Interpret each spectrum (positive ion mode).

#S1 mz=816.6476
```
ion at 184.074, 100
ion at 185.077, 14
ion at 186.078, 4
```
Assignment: Ion C46H91NO8P+, likely [M+H]+ of C46H90NO8P; structure open. Class: Glycerophospholipids. Estimated probability 1.00. Retention time: 15.6 min. Energy setting: 27.5.
Annotated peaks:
- 184.074 C5H15NO4P+

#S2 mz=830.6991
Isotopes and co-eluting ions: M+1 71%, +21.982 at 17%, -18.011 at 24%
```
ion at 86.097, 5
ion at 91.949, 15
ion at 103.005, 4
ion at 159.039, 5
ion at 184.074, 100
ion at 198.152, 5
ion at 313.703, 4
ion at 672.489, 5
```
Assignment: ether phosphatidylcholine; PC O-40:1; C48H96NO7P; [M+H]+. Only the total of carbons and double bonds is known. Retention time: 18.3 min. Energy setting: 27.5.
Annotated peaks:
- 86.097 C5H12N+
- 184.074 C5H15NO4P+

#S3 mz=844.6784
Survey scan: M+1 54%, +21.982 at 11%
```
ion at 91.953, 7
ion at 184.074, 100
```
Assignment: [M+H]+ of PC 40:1, C48H94NO8P (rule-based lipid annotation). Retention time: 17.0 min. Energy setting: 27.5.
Annotated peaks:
- 184.074 C5H15NO4P+

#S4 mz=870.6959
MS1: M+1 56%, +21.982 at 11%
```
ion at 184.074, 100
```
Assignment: PC 42:2, C50H96NO8P, [M+H]+; phosphatidylcholine by its class-specific fragments. Only the total of carbons and double bonds is known. Retention time: 17.5 min. Energy setting: 27.5.
Annotated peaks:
- 184.074 C5H15NO4P+

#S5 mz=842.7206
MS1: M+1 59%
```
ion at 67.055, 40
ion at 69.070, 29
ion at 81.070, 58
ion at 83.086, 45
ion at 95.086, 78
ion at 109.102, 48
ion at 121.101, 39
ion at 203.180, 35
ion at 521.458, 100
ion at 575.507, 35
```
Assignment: Lipid: TG 50:5 (C53H92O6, [M+NH4]+). Only the total of carbons and double bonds is known. Retention time: 19.5 min. Energy setting: 27.5.
Annotated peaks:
- 67.055 C5H7+
- 69.070 C5H9+
- 81.070 C6H9+
- 83.086 C6H11+
- 95.086 C7H11+
- 109.102 C8H13+
- 121.101 C9H13+
- 203.180 C15H23+
- 521.458 C33H61O4+
- 575.507 C37H67O4+

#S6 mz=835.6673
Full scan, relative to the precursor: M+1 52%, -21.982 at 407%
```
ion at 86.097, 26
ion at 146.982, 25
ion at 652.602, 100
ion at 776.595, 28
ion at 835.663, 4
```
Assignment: [M+Na]+ of SM 42:2;O2, C47H93N2O6P. Estimated probability 0.96. Retention time: 15.6 min. Energy setting: 27.5.
Annotated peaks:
- 86.097 C5H12N+
- 146.982 C2H5NaO4P+
- 776.595 C44H84NNaO6P+
- 835.663 precursor

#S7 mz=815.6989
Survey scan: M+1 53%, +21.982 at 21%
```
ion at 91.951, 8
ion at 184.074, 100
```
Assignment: Lipid: SM 42:1;O2 (C47H95N2O6P, [M+H]+). Retention time: 18.0 min. Energy setting: 27.5.
Annotated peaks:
- 184.074 C5H15NO4P+

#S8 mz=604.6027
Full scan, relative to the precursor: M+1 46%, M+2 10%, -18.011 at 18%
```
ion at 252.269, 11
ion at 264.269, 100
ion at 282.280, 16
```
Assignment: Cer 18:1;O2/22:0, C40H79NO3, [M+H-H2O]+; ceramide by its class-specific fragments. Retention time: 15.5 min. Energy setting: 27.5.
Annotated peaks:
- 252.269 C17H34N+
- 264.269 C18H34N+
- 282.280 C18H36NO+

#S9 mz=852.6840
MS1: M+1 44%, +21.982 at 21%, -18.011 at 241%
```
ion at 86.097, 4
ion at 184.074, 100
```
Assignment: ether phosphatidylcholine; PC O-42:4; C50H94NO7P; [M+H]+. Retention time: 15.3 min. Energy setting: 27.5.
Annotated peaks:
- 86.097 C5H12N+
- 184.074 C5H15NO4P+

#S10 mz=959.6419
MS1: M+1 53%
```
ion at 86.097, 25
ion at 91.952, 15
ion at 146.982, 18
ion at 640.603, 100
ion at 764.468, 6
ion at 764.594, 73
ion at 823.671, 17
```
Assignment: Not annotated. Retention time: 16.0 min. Energy setting: 27.5.

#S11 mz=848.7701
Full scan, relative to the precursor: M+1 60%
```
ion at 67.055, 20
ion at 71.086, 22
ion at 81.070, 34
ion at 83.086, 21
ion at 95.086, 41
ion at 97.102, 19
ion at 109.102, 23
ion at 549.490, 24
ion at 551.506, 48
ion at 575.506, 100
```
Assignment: Lipid: TG 50:2 (C53H98O6, [M+NH4]+). Only the total of carbons and double bonds is known. Retention time: 21.0 min. Energy setting: 27.5.
Annotated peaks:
- 67.055 C5H7+
- 71.086 C5H11+
- 81.070 C6H9+
- 83.086 C6H11+
- 95.086 C7H11+
- 97.102 C7H13+
- 109.102 C8H13+
- 549.490 C35H65O4+
- 551.506 C35H67O4+
- 575.506 C37H67O4+

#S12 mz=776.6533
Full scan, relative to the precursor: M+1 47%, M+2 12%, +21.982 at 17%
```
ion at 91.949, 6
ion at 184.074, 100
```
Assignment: ether phosphatidylcholine; PC O-36:0; C44H90NO7P; [M+H]+. Only the total of carbons and double bonds is known. Retention time: 16.6 min. Energy setting: 27.5.
Annotated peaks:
- 184.074 C5H15NO4P+

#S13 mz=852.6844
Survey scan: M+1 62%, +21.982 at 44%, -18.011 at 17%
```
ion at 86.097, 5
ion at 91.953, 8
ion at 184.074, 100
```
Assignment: ether phosphatidylcholine; PC O-42:4; C50H94NO7P; [M+H]+. Retention time: 15.9 min. Energy setting: 27.5.
Annotated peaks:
- 86.097 C5H12N+
- 184.074 C5H15NO4P+

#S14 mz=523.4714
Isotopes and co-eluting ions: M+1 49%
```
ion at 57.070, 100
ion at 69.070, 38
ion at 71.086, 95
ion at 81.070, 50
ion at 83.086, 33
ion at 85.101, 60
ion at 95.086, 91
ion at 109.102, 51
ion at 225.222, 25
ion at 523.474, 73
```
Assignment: Ion C33H63O4+, likely [M+H-H2O]+ of C33H64O5; structure open. Class: Glycerolipids. Estimated probability 0.94. Retention time: 20.7 min. Energy setting: 27.5.
Annotated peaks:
- 57.070 C4H9+
- 69.070 C5H9+
- 71.086 C5H11+
- 81.070 C6H9+
- 83.086 C6H11+
- 85.101 C6H13+
- 95.086 C7H11+
- 109.102 C8H13+
- 225.222 C15H29O+
- 523.474 precursor

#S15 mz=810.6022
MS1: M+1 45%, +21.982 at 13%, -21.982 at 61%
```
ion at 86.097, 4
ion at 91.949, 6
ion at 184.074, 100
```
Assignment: Lipid: PC 38:4 (C46H84NO8P, [M+H]+). Only the total of carbons and double bonds is known. Retention time: 17.3 min. Energy setting: 27.5.
Annotated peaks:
- 86.097 C5H12N+
- 184.074 C5H15NO4P+

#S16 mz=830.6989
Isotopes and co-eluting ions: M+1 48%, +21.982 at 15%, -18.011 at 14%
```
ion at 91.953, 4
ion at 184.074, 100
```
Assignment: Level 3: PC O-40:1 | C48H96NO7P | [M+H]+. Sum composition; the individual chains are not resolved. Retention time: 17.9 min. Energy setting: 27.5.
Annotated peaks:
- 184.074 C5H15NO4P+

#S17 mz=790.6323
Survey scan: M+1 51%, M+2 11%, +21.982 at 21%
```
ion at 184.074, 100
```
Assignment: Fragments are those of a phosphatidylcholine. Mass fits PC 36:0, C44H88NO8P, as [M+H]+. Retention time: 15.3 min. Energy setting: 27.5.
Annotated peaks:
- 184.074 C5H15NO4P+

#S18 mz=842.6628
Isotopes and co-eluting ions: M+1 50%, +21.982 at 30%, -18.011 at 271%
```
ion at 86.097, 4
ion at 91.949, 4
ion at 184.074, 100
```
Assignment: Level 3: PC 40:2 | C48H92NO8P | [M+H]+. Sum composition; the individual chains are not resolved. Retention time: 15.2 min. Energy setting: 27.5.
Annotated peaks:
- 86.097 C5H12N+
- 184.074 C5H15NO4P+

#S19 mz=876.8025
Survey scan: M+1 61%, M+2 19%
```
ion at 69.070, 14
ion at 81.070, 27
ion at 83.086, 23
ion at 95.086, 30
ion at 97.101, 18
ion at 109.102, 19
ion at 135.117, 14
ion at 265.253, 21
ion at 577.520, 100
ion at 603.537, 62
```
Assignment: Level 3: TG 52:2 | C55H102O6 | [M+NH4]+. Retention time: 21.1 min. Energy setting: 27.5.
Annotated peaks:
- 69.070 C5H9+
- 81.070 C6H9+
- 83.086 C6H11+
- 95.086 C7H11+
- 97.101 C7H13+
- 109.102 C8H13+
- 135.117 C10H15+
- 265.253 C18H33O+
- 577.520 C37H69O4+
- 603.537 C39H71O4+

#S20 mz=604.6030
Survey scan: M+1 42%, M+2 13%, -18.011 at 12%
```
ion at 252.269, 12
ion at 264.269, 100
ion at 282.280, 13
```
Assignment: Head-group and chain ions give ceramide: Cer 18:1;O2/22:0, C40H79NO3, [M+H-H2O]+. Retention time: 16.6 min. Energy setting: 27.5.
Annotated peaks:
- 252.269 C17H34N+
- 264.269 C18H34N+
- 282.280 C18H36NO+

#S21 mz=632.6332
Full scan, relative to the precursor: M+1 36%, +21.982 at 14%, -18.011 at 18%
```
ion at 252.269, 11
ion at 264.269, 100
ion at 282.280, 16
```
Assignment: [M+H-H2O]+ of Cer 18:1;O2/24:0, C42H83NO3 (rule-based lipid annotation). Retention time: 16.9 min. Energy setting: 27.5.
Annotated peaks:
- 252.269 C17H34N+
- 264.269 C18H34N+
- 282.280 C18H36NO+

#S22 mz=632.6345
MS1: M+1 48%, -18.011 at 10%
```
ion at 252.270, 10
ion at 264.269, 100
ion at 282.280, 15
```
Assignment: Level 3: Cer 18:1;O2/24:0 | C42H83NO3 | [M+H-H2O]+. Double-bond positions are not determined. Retention time: 17.7 min. Energy setting: 27.5.
Annotated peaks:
- 252.270 C17H34N+
- 264.269 C18H34N+
- 282.280 C18H36NO+

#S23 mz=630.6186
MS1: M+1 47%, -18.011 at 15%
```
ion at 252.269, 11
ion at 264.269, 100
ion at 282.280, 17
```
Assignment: [M+H-H2O]+ of Cer 18:1;O2/24:1, C42H81NO3 (rule-based lipid annotation). Double-bond positions are not determined. Retention time: 15.3 min. Energy setting: 27.5.
Annotated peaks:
- 252.269 C17H34N+
- 264.269 C18H34N+
- 282.280 C18H36NO+

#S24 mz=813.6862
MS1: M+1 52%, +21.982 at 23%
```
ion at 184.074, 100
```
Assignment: Ion C47H94N2O6P+, likely [M+H]+ of C47H93N2O6P; structure open. Class: Sphingolipids. Estimated probability 0.99. Retention time: 15.8 min. Energy setting: 27.5.
Annotated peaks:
- 184.074 C5H15NO4P+

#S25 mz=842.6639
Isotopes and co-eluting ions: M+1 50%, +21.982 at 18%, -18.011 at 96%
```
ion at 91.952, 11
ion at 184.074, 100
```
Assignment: PC 40:2, C48H92NO8P, [M+H]+; phosphatidylcholine by its class-specific fragments. Sum composition; the individual chains are not resolved. Retention time: 15.6 min. Energy setting: 27.5.
Annotated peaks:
- 184.074 C5H15NO4P+

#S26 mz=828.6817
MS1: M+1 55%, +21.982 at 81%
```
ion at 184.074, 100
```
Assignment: [M+H]+ of PC O-40:2, C48H94NO7P (rule-based lipid annotation). Only the total of carbons and double bonds is known. Retention time: 16.3 min. Energy setting: 27.5.
Annotated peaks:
- 184.074 C5H15NO4P+

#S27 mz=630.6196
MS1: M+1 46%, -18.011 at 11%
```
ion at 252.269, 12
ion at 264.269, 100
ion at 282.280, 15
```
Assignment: Level 3: Cer 18:1;O2/24:1 | C42H81NO3 | [M+H-H2O]+. Double-bond positions are not determined. Retention time: 16.5 min. Energy setting: 27.5.
Annotated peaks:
- 252.269 C17H34N+
- 264.269 C18H34N+
- 282.280 C18H36NO+

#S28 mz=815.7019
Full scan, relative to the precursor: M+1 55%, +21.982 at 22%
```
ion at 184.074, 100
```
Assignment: [M+H]+ of SM 42:1;O2, C47H95N2O6P. Estimated probability 0.92. Retention time: 17.3 min. Energy setting: 27.5.
Annotated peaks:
- 184.074 C5H15NO4P+

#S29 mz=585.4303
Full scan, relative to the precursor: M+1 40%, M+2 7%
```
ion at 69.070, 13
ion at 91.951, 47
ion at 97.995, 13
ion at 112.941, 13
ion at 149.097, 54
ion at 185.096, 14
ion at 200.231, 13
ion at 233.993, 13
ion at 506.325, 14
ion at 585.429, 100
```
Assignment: Unassigned. Retention time: 16.1 min. Energy setting: 27.5.

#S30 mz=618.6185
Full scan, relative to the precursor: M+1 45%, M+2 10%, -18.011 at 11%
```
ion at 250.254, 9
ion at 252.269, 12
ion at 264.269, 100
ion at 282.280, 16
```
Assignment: [M+H-H2O]+ of Cer 18:1;O2/23:0, C41H81NO3 (rule-based lipid annotation). Retention time: 17.4 min. Energy setting: 27.5.
Annotated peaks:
- 250.254 C17H32N+
- 252.269 C17H34N+
- 264.269 C18H34N+
- 282.280 C18H36NO+

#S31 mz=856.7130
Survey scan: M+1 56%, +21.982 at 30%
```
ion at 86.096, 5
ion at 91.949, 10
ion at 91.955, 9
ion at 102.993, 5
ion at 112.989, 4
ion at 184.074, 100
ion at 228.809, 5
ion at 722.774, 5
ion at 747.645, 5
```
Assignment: Level 3: PC O-42:2 | C50H98NO7P | [M+H]+. Retention time: 18.1 min. Energy setting: 27.5.
Annotated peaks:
- 86.096 C5H12N+
- 184.074 C5H15NO4P+
- 747.645 C47H88O4P+

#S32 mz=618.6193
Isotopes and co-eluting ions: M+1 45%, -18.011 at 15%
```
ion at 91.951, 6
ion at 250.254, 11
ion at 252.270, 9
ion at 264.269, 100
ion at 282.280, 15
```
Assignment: Lipid: Cer 18:1;O2/23:0 (C41H81NO3, [M+H-H2O]+). Double-bond positions are not determined. Retention time: 16.3 min. Energy setting: 27.5.
Annotated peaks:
- 250.254 C17H32N+
- 252.270 C17H34N+
- 264.269 C18H34N+
- 282.280 C18H36NO+

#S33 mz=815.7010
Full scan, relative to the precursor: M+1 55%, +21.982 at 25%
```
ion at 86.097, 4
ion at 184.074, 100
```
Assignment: SM 42:1;O2, C47H95N2O6P, [M+H]+; sphingomyelin by its class-specific fragments. Only the total of carbons and double bonds is known. Retention time: 17.6 min. Energy setting: 27.5.
Annotated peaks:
- 86.097 C5H12N+
- 184.074 C5H15NO4P+

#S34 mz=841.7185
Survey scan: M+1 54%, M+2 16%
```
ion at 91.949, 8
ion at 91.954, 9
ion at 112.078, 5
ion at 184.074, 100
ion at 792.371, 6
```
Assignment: Fragments are those of a sphingomyelin. Mass fits SM 44:2;O2, C49H97N2O6P, as [M+H]+. Sum composition; the individual chains are not resolved. Retention time: 17.1 min. Energy setting: 27.5.
Annotated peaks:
- 184.074 C5H15NO4P+

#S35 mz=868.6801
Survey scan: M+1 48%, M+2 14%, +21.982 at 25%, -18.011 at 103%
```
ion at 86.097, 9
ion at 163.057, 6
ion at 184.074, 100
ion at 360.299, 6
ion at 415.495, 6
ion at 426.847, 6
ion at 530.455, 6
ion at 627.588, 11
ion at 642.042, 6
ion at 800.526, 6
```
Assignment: [M+H]+ of PC 42:3, C50H94NO8P (rule-based lipid annotation). Sum composition; the individual chains are not resolved. Retention time: 15.3 min. Energy setting: 27.5.
Annotated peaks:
- 86.097 C5H12N+
- 184.074 C5H15NO4P+
- 627.588 C39H80O3P+

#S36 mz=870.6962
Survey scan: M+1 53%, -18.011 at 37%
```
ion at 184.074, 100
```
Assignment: PC 42:2, C50H96NO8P, [M+H]+; phosphatidylcholine by its class-specific fragments. Sum composition; the individual chains are not resolved. Retention time: 17.1 min. Energy setting: 27.5.
Annotated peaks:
- 184.074 C5H15NO4P+

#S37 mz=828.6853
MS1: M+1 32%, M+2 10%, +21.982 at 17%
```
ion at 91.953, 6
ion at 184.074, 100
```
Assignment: [M+H]+ of PC O-40:2, C48H94NO7P (rule-based lipid annotation). Sum composition; the individual chains are not resolved. Retention time: 17.1 min. Energy setting: 27.5.
Annotated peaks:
- 184.074 C5H15NO4P+

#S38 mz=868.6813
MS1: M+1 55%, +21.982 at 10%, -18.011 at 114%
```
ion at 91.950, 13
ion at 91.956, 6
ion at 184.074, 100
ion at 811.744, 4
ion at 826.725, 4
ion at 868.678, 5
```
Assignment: Level 3: PC 42:3 | C50H94NO8P | [M+H]+. Sum composition; the individual chains are not resolved. Retention time: 15.8 min. Energy setting: 27.5.
Annotated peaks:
- 184.074 C5H15NO4P+
- 868.678 precursor

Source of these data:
Organism or sample type: Mus musculus
Mass spectrometer: Thermo Q Exactive Orbitrap
Study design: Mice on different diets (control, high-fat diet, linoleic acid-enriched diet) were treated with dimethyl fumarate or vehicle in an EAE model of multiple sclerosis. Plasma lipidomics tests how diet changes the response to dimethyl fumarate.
Sample metadata: treatment: vehicle; material: blood plasma; medium: high-fat diet; diet: HFD; sample source: Plasma
Title: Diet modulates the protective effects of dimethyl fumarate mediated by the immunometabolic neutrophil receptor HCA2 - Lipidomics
